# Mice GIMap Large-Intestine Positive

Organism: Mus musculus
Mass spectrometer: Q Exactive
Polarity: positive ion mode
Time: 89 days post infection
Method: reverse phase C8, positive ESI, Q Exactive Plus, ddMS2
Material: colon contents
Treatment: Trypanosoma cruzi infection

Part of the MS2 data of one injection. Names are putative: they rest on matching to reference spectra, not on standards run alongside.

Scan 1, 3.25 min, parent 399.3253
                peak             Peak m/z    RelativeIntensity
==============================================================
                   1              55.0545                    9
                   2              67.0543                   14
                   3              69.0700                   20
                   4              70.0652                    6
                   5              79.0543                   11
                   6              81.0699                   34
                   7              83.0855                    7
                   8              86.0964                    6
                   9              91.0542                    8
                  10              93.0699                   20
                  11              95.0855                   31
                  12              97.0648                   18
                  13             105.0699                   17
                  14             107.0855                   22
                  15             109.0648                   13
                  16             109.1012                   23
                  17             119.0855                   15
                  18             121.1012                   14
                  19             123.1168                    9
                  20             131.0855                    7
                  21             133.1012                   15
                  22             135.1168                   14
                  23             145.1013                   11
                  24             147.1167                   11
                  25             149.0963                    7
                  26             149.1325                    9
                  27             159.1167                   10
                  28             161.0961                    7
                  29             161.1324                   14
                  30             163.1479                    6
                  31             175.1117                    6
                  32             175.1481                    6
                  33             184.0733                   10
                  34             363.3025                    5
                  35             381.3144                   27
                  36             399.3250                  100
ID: Formula only (level 4): ion C27H43O2+; adduct uncertain.
Fragment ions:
- 55.0545: C4H7+
- 67.0543: C5H7+
- 69.0700: C5H9+
- 79.0543: C6H7+
- 81.0699: C6H9+
- 83.0855: C6H11+
- 91.0542: C7H7+
- 93.0699: C7H9+
- 95.0855: C7H11+
- 97.0648: C6H9O+
- 105.0699: C8H9+
- 107.0855: C8H11+
- 109.0648: C7H9O+
- 109.1012: C8H13+
- 119.0855: C9H11+
- 121.1012: C9H13+
- 123.1168: C9H15+
- 131.0855: C10H11+
- 133.1012: C10H13+
- 135.1168: C10H15+
- 145.1013: C11H13+
- 147.1167: C11H15+
- 149.0963: C10H13O+
- 149.1325: C11H17+
- 159.1167: C12H15+
- 161.0961: C11H13O+
- 161.1324: C12H17+
- 163.1479: C12H19+
- 175.1117: C12H15O+
- 175.1481: C13H19+
- 381.3144: C27H41O+
- 399.3250: precursor

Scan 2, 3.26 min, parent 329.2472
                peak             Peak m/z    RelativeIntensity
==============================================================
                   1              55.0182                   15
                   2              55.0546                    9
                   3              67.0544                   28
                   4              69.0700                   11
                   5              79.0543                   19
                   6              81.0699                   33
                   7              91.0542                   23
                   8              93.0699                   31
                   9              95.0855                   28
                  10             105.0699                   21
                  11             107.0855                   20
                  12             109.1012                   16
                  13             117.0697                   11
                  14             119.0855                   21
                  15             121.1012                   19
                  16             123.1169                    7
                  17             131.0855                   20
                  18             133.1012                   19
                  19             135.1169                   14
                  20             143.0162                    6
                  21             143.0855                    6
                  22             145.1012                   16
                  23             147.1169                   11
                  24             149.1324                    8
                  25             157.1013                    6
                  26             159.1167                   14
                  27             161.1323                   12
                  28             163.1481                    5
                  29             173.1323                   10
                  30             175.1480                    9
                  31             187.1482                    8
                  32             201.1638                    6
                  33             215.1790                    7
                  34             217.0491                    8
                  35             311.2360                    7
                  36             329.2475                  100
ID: Lipid FA 22:6 (C22H32O2, [M+H]+), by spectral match.
Fragment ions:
- 55.0546: C4H7+
- 67.0544: C5H7+
- 69.0700: C5H9+
- 79.0543: C6H7+
- 81.0699: C6H9+
- 91.0542: C7H7+
- 93.0699: C7H9+
- 95.0855: C7H11+
- 105.0699: C8H9+
- 107.0855: C8H11+
- 109.1012: C8H13+
- 117.0697: C9H9+
- 119.0855: C9H11+
- 121.1012: C9H13+
- 123.1169: C9H15+
- 131.0855: C10H11+
- 133.1012: C10H13+
- 135.1169: C10H15+
- 143.0855: C11H11+
- 145.1012: C11H13+
- 147.1169: C11H15+
- 149.1324: C11H17+
- 157.1013: C12H13+
- 159.1167: C12H15+
- 161.1323: C12H17+
- 163.1481: C12H19+
- 173.1323: C13H17+
- 175.1480: C13H19+
- 187.1482: C14H19+
- 201.1638: C15H21+
- 215.1790: C16H23+
- 311.2360: C22H31O+
- 329.2475: precursor

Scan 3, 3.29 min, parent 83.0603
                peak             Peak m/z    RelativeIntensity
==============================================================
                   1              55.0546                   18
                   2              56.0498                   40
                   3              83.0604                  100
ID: Ion C4H7N2+, likely [M+H]+ of C4H6N2; structure open. Confidence 0.98.
Chance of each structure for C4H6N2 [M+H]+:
- Fomepizole, Cc1cn[nH]c1: 0.31
- 4-methylimidazole, Cc1cnc[nH]1: 0.08
- 1-Methylimidazole, Cn1ccnc1: 0.05
- other: 0.56
Fragment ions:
- 56.0498: C3H6N+
- 83.0604: precursor
